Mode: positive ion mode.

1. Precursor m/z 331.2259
81.070[164] [C6H9+]  95.086[110] [C7H11+]  107.086[92] [C8H11+]  109.101[116] [C8H13+]  119.086[98] [C9H11+]  121.101[94] [C9H13+]  133.101[87]  141.055[97] [C7H9O3+]  145.101[78]  157.101[86] [C12H13+]  159.117[76] [C12H15+]  239.179[82] [C18H23+]  299.200[277] [C20H27O2+]  331.225[1000] [C21H31O3+ precursor]
ID: Ion formula C21H31O3+; adduct and structure open. Observed at 649 s.

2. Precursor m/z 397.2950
81.070[124] [C6H9+]  83.049[111] [C5H7O+]  89.060[235]  93.070[159] [C7H9+]  109.101[1000] [C8H13+]  113.060[243] [C6H9O2+]  121.065[417] [C8H9O+]  121.101[113] [C9H13+]  133.086[135]  145.086[163]  165.091[246] [C10H13O2+]  193.159[193] [C13H21O+]  197.117[131] [C11H17O3+]  271.153[239] [C14H23O5+]
ID: C23H41O5+; most likely C23H40O5 as [M+H]+. No structure assigned. Observed at 643 s.
Chance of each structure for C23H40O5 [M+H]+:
- nonoxynol 4, CCCCCCCCCc1ccc(OCCOCCOCCOCCO)cc1 (0.22)
- something else (0.78)

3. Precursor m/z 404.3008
81.070[388] [C6H9+]  83.049[257] [C5H7O+]  95.086[367] [C7H11+]  101.060[252] [C5H9O2+]  107.086[258] [C8H11+]  109.101[230] [C8H13+]  111.044[1000] [C6H7O2+]  115.075[526] [C6H11O2+]  121.101[280] [C9H13+]  129.054[529] [C6H9O3+]  135.117[296] [C10H15+]  143.070[570] [C7H11O3+]  161.081[819] [C7H13O4+]  295.169[297]
ID: C21H42NO6+; most likely C21H38O6 as [M+NH4]+. No structure assigned. Observed at 657 s.

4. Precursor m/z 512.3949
107.086[118] [C8H11+]  109.101[117] [C8H13+]  125.096[131] [C8H13O+]  128.143[449] [C8H18N+]  153.091[101] [C9H13O2+]  154.123[279] [C9H16NO+]  169.122[121] [C10H17O2+]  170.118[1000] [C9H16NO2+]  186.149[668] [C10H20NO2+]  202.144[301] [C10H20NO3+]  203.128[102] [C10H19O4+]  279.232[350] [C18H31O2+]  311.258[129] [C19H35O3+]  512.396[102] [C29H54NO6+ precursor]
ID: Ion formula C29H54NO6+; adduct and structure open. Observed at 648 s.

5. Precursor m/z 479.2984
81.070[174] [C6H9+]  83.049[146] [C5H7O+]  93.070[151] [C7H9+]  95.086[155] [C7H11+]  105.070[140] [C8H9+]  107.086[176] [C8H11+]  109.065[138] [C7H9O+]  109.101[363] [C8H13+]  121.101[156] [C9H13+]  145.101[195]  159.117[165] [C12H15+]  193.159[152] [C13H21O+]  321.203[183]  479.299[1000] [C27H43O7+ precursor]
ID: Ion formula C27H43O7+; adduct and structure open. Observed at 616 s.

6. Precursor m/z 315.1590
167.034[75] [C8H7O4+]  245.081[289] [C14H13O4+]  259.096[405] [C15H15O4+]  274.120[896] [C16H18O4+•]  315.159[1000] [C19H23O4+ precursor]
ID: Ion formula C19H23O4+; adduct and structure open. Observed at 633 s.

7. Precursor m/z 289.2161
81.070[122] [C6H9+]  95.086[173] [C7H11+]  107.086[134] [C8H11+]  109.101[150] [C8H13+]  119.086[142] [C9H11+]  121.101[129] [C9H13+]  133.101[133]  147.117[463] [C11H15+]  159.117[120] [C12H15+]  161.133[136] [C12H17+]  215.180[360] [C16H23+]  239.180[187] [C18H23+]  257.190[375] [C18H25O+]  289.216[1000] [C19H29O2+ precursor]
ID: Ion formula C19H29O2+; adduct and structure open. Observed at 634 s.

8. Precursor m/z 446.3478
83.049[93] [C5H7O+]  95.086[66] [C7H11+]  101.060[188] [C5H9O2+]  109.101[56] [C8H13+]  111.044[1000] [C6H7O2+]  115.075[626] [C6H11O2+]  121.101[105] [C9H13+]  129.054[504] [C6H9O3+]  135.117[89] [C10H15+]  143.070[593] [C7H11O3+]  161.081[884] [C7H13O4+]  163.148[56] [C12H19+]  305.246[72]  347.294[228] [C23H39O2+]
ID: C24H48NO6+; most likely C24H44O6 as [M+NH4]+. No structure assigned. Class: Fatty Acyls. Observed at 682 s.

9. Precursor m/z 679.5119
86.097[584] [C5H12N+]  184.073[53]  199.180[575] [C11H23N2O+]  227.176[1000] [C12H23N2O2+]  295.238[41] [C17H31N2O2+]  340.259[668] [C18H34N3O3+]  425.349[109] [C23H45N4O3+]  453.342[504] [C24H45N4O4+]  566.425[222]
ID: Ion formula C36H67N6O6+; adduct and structure open. Class: Carboxylic acids and derivatives. Observed at 660 s.

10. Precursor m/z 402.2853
167.107[112] [C10H15O2+]  211.148[159] [C16H19+]  225.164[151]  229.159[122]  235.148[140]  243.174[151]  253.159[404]  261.185[134]  271.169[1000] [C18H23O2+]  285.185[325] [C19H25O2+]  303.195[702] [C19H27O3+]  321.206[126] [C19H29O4+]  335.222[743] [C20H31O4+]  371.243[211] [C20H35O6+]
ID: C21H40NO6+; most likely C21H36O6 as [M+NH4]+. No structure assigned. Observed at 635 s.

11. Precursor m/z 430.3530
81.070[636] [C6H9+]  83.086[353] [C6H11+]  95.086[813] [C7H11+]  107.086[267] [C8H11+]  109.101[583] [C8H13+]  121.100[316] [C9H13+]  123.117[322] [C9H15+]  135.117[339] [C10H15+]  188.128[1000] [C9H18NO3+]  303.267[465] [C21H35O+]  311.294[854] [C20H39O2+]  331.263[746] [C22H35O2+]  335.294[761] [C22H39O2+]  349.274[470] [C22H37O3+]
ID: Ion formula C24H48NO5+; adduct and structure open. Observed at 674 s.

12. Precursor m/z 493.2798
81.070[211] [C6H9+]  93.070[184] [C7H9+]  95.086[268] [C7H11+]  105.070[188] [C8H9+]  107.086[263] [C8H11+]  109.101[290] [C8H13+]  119.086[208] [C9H11+]  121.101[250] [C9H13+]  123.080[1000] [C8H11O+]  133.101[177]  149.097[169] [C10H13O+]  159.117[171] [C12H15+]  161.096[247] [C11H13O+]  475.268[308] [C27H39O7+]
ID: Ion formula C27H41O8+; adduct and structure open. Observed at 640 s.

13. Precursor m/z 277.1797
119.086[82] [C9H11+]  133.101[65]  135.080[60]  147.080[93] [C10H11O+]  161.096[467] [C11H13O+]  175.112[58] [C12H15O+]  179.107[77] [C11H15O2+]  185.132[72] [C14H17+]  189.091[62]  203.143[746] [C14H19O+]  217.159[283] [C15H21O+]  221.117[307] [C13H17O3+]  245.154[198]  277.180[1000] [C17H25O3+ precursor]
ID: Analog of Terrecyclic Acid (C=C1C(=O)CC2C3CCC(C(=O)O)C12CC3(C)C); mass difference +28.0313, +C2H4. Ion C17H25O3+, neutral C17H24O3. The link is tentative. Observed at 633 s.

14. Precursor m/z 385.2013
91.054[142] [C7H7+]  93.070[164] [C7H9+]  95.086[136] [C7H11+]  105.070[235] [C8H9+]  107.086[125] [C8H11+]  119.086[274] [C9H11+]  121.065[548] [C8H9O+]  123.117[138] [C9H15+]  133.065[165] [C9H9O+]  145.065[342] [C10H9O+]  147.080[1000] [C10H11O+]  157.101[135] [C12H13+]  161.096[126] [C11H13O+]  175.112[257] [C12H15O+]
ID: Ion formula C23H29O5+; adduct and structure open. Observed at 617 s.

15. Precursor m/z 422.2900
75.044[274] [C3H7O2+]  81.070[252] [C6H9+]  95.086[245] [C7H11+]  99.080[281] [C6H11O+]  109.101[394] [C8H13+]  113.096[740] [C7H13O+]  121.101[244] [C9H13+]  127.112[501] [C8H15O+]  135.117[194] [C10H15+]  149.023[392] [C8H5O3+]  277.216[1000] [C18H29O2+]  294.242[650] [C18H32NO2+]  309.242[521] [C19H33O3+]  326.269[242] [C19H36NO3+]
ID: Ion formula C24H40NO5+; adduct and structure open. Observed at 661 s.

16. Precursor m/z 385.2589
81.070[703] [C6H9+]  95.086[976] [C7H11+]  105.070[547] [C8H9+]  107.086[581] [C8H11+]  109.101[664] [C8H13+]  119.085[817] [C9H11+]  121.101[681] [C9H13+]  133.101[498]  145.101[663]  147.117[481] [C11H15+]  159.117[481] [C12H15+]  177.092[1000] [C11H13O2+]  310.310[668]  349.237[554] [C21H33O4+]
ID: Ion formula C21H37O6+; adduct and structure open. Another ion of the same compound would help confirm this. Observed at 636 s.

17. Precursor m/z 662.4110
79.054[98] [C6H7+]  93.070[104] [C7H9+]  97.101[346] [C7H13+]  107.086[302] [C8H11+]  111.081[194] [C7H11O+]  125.096[554] [C8H13O+]  135.080[307] [C9H11O+]  203.128[423] [C10H19O4+]  361.247[101]  362.247[87] [C25H32NO+]  415.235[228]  443.263[1000] [C23H39O8+]  471.296[83] [C25H43O8+]  613.355[184]
ID: C33H60NO12+; most likely C33H56O12 as [M+NH4]+. No structure assigned. Observed at 654 s.
Chance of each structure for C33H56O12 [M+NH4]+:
- COC(=O)CCCCCCCC(=O)OCC(COC(=O)CCCCCCCC(=O)OC)OC(=O)CCCCCCCC(=O)OC (in silico) (0.17)
- something else (0.83)

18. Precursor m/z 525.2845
147.080[261] [C10H11O+]  159.080[41] [C11H11O+]  161.060[203] [C10H9O2+]  175.075[271] [C11H11O2+]  189.127[120] [C13H17O+]  199.112[119] [C14H15O+]  217.122[1000] [C14H17O2+]
ID: The ion is best explained as C31H41O7+. Observed at 661 s.

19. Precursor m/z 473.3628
81.070[130] [C6H9+]  83.086[109] [C6H11+]  95.086[172] [C7H11+]  107.086[190] [C8H11+]  109.101[174] [C8H13+]  119.085[127] [C9H11+]  121.065[109] [C8H9O+]  121.101[130] [C9H13+]  133.101[93]  135.117[98] [C10H15+]  145.101[105]  147.117[96] [C11H15+]  277.180[256] [C17H25O3+]  473.362[1000] [C30H49O4+ precursor]
ID: Ion formula C30H49O4+; adduct and structure open. Observed at 616 s.

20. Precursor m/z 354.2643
133.101[65]  187.148[44] [C14H19+]  215.180[40]  225.164[65] [C17H21+]  227.180[344] [C17H23+]  241.195[117] [C18H25+]  269.190[156] [C19H25O+]  287.200[1000] [C19H27O2+]  319.227[484] [C20H31O3+]
ID: C20H36NO4+; most likely C20H32O4 as [M+NH4]+. No structure assigned. Observed at 627 s.

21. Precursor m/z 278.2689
85.101[181] [C6H13+]  89.060[695]  107.070[1000] [C4H11O3+]  261.243[176] [C15H33O3+]
ID: C15H36NO3+; most likely C15H32O3 as [M+NH4]+. No structure assigned. Class: Organooxygen compounds. Observed at 642 s.
Chance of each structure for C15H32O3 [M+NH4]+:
- 2-(2-undecoxyethoxy)ethanol, CCCCCCCCCCCOCCOCCO (0.40)
- 2-[2-(9-methyldecoxy)ethoxy]ethanol, CC(C)CCCCCCCCOCCOCCO (0.05)
- something else (0.55)

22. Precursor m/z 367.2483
95.086[63] [C7H11+]  133.101[72]  147.117[108] [C11H15+]  173.096[82] [C12H13O+]  187.112[73] [C13H15O+]  199.148[81] [C15H19+]  201.164[178] [C15H21+]  225.164[110]  243.174[195]  257.190[76] [C18H25O+]  275.200[1000] [C18H27O2+]  285.185[205] [C19H25O2+]  317.211[201] [C20H29O3+]  349.239[63]
ID: Ion formula C21H35O5+; adduct and structure open. Observed at 628 s.

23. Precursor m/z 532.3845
81.070[350] [C6H9+]  84.081[283]  95.086[367] [C7H11+]  103.039[1000] [C4H7O3+]  107.086[352] [C8H11+]  109.101[292] [C8H13+]  119.085[264] [C9H11+]  121.101[296] [C9H13+]  123.117[300] [C9H15+]  139.076[260] [C8H11O2+]  155.143[413] [C10H19O+]  159.117[275] [C12H15+]  165.091[296] [C10H13O2+]  185.154[431] [C11H21O2+]
ID: Ion formula C28H54NO8+; adduct and structure open. Observed at 625 s.

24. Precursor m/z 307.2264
81.070[329] [C6H9+]  93.070[231] [C7H9+]  95.086[314] [C7H11+]  107.086[252] [C8H11+]  109.101[298] [C8H13+]  119.086[334] [C9H11+]  121.101[294] [C9H13+]  133.101[219]  145.101[247]  159.117[259] [C12H15+]  229.195[256] [C17H25+]  257.190[277] [C18H25O+]  275.200[1000] [C18H27O2+]  307.225[326] [C19H31O3+ precursor]
ID: Ion formula C19H31O3+; adduct and structure open. Observed at 647 s.

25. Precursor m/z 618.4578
87.044[780] [C4H7O2+]  89.060[635]  121.065[310] [C8H9O+]  131.070[548] [C6H11O3+]  133.086[570]  147.081[388] [C10H11O+]  149.096[297] [C10H13O+]  161.096[287] [C11H13O+]  177.127[283] [C12H17O+]  233.190[1000] [C16H25O+]  269.176[446] [C15H25O4+]  277.216[783] [C18H29O2+]  321.242[277] [C20H33O3+]  355.212[346]
ID: Ion formula C33H64NO9+; adduct and structure open. Observed at 651 s.

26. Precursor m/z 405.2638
81.070[115] [C6H9+]  83.086[107] [C6H11+]  85.065[52] [C5H9O+]  91.054[220] [C7H7+]  95.049[156] [C6H7O+]  95.085[140] [C7H11+]  109.101[648] [C8H13+]  113.096[197] [C7H13O+]  121.101[62] [C9H13+]  123.117[51] [C9H15+]  127.112[1000] [C8H15O+]  133.101[100]  149.023[768] [C8H5O3+]  167.086[404] [C13H11+]
ID: C24H37O5+; most likely C24H36O5 as [M+H]+. No structure assigned. Observed at 661 s.

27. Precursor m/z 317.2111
81.070[223] [C6H9+]  95.086[226] [C7H11+]  107.085[203] [C8H11+]  119.085[253] [C9H11+]  121.101[203] [C9H13+]  123.080[211] [C8H11O+]  133.101[214]  145.101[194]  171.117[221] [C13H15+]  257.190[205] [C18H25O+]  285.148[191]  285.184[374] [C19H25O2+]  299.200[354] [C20H27O2+]  317.211[1000] [C20H29O3+ precursor]
ID: Ion formula C20H29O3+; adduct and structure open. Observed at 625 s.

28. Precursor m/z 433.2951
81.070[810] [C6H9+]  93.070[679] [C7H9+]  95.086[843] [C7H11+]  107.086[957] [C8H11+]  109.101[807] [C8H13+]  119.086[785] [C9H11+]  121.101[622] [C9H13+]  123.081[596] [C8H11O+]  133.101[941]  143.070[1000] [C7H11O3+]  145.101[577]  147.117[582] [C11H15+]  149.096[561] [C10H13O+]  159.117[611] [C12H15+]
ID: Ion formula C26H41O5+; adduct and structure open. Observed at 635 s.

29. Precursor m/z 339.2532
81.070[197] [C6H9+]  95.086[216] [C7H11+]  107.086[181] [C8H11+]  109.101[290] [C8H13+]  119.086[219] [C9H11+]  133.101[178]  147.081[464] [C10H11O+]  147.117[1000] [C11H15+]  161.133[267] [C12H17+]  189.127[777]  221.154[922] [C14H21O2+]  275.201[328] [C18H27O2+]  289.217[268] [C19H29O2+]  307.227[347] [C19H31O3+]
ID: Ion formula C20H35O4+; adduct and structure open. Observed at 646 s.

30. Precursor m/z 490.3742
104.107[994] [C5H14NO+]  132.102[183] [C6H14NO2+]  490.374[1000] [C26H52NO7+ precursor]
ID: Ion formula C26H52NO7+; adduct and structure open. Observed at 619 s.

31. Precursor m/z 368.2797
81.070[96] [C6H9+]  95.085[113] [C7H11+]  123.080[84] [C8H11O+]  133.101[75]  137.096[106] [C9H13O+]  227.179[92]  241.195[91] [C18H25+]  251.180[144] [C19H23+]  269.190[369] [C19H25O+]  287.200[393] [C19H27O2+]  301.216[1000] [C20H29O2+]  319.226[346] [C20H31O3+]  333.243[903] [C21H33O3+]  351.253[96] [C21H35O4+]
ID: C21H38NO4+; most likely C21H34O4 as [M+NH4]+. No structure assigned. Observed at 658 s.

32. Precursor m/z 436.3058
81.070[210] [C6H9+]  95.086[206] [C7H11+]  97.065[444] [C6H9O+]  107.086[210] [C8H11+]  121.101[234] [C9H13+]  133.101[243]  145.101[268]  147.117[232] [C11H15+]  199.148[354] [C15H19+]  217.159[276]  235.169[239]  401.269[1000] [C25H37O4+]  419.279[307] [C25H39O5+]  436.305[702] [C25H42NO5+ precursor]
ID: Level 3: related to the [M+NH4]+ ion of 12-Ketolithocholic acid, CC(CCC(=O)O)C1CCC2C3CCC4CC(O)CCC4(C)C3CC(=O)C12C, with +CO (+27.9949 Da). Ion C25H42NO5+, neutral C25H38O5. The formula is firmer than the structure. Observed at 648 s.

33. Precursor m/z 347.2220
95.086[254] [C7H11+]  107.086[485] [C8H11+]  116.053[388]  159.117[246] [C12H15+]  199.148[239] [C15H19+]  223.149[437]  241.159[359] [C17H21O+]  255.174[248] [C18H23O+]  265.159[465] [C19H21O+]  283.169[427] [C19H23O2+]  287.202[272] [C19H27O2+]  297.185[342] [C20H25O2+]  315.195[1000] [C20H27O3+]  347.221[884] [C21H31O4+ precursor]
ID: Ion formula C21H31O4+; adduct and structure open. Observed at 631 s.

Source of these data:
Source given for the study: environmental samples
Mass spectrometer: Q Exactive
Run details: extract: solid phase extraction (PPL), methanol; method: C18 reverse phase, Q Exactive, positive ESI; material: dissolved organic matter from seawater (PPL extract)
Project: Lab ETNP 2017 and 2018
Keywords: DOM, marine metabolomes
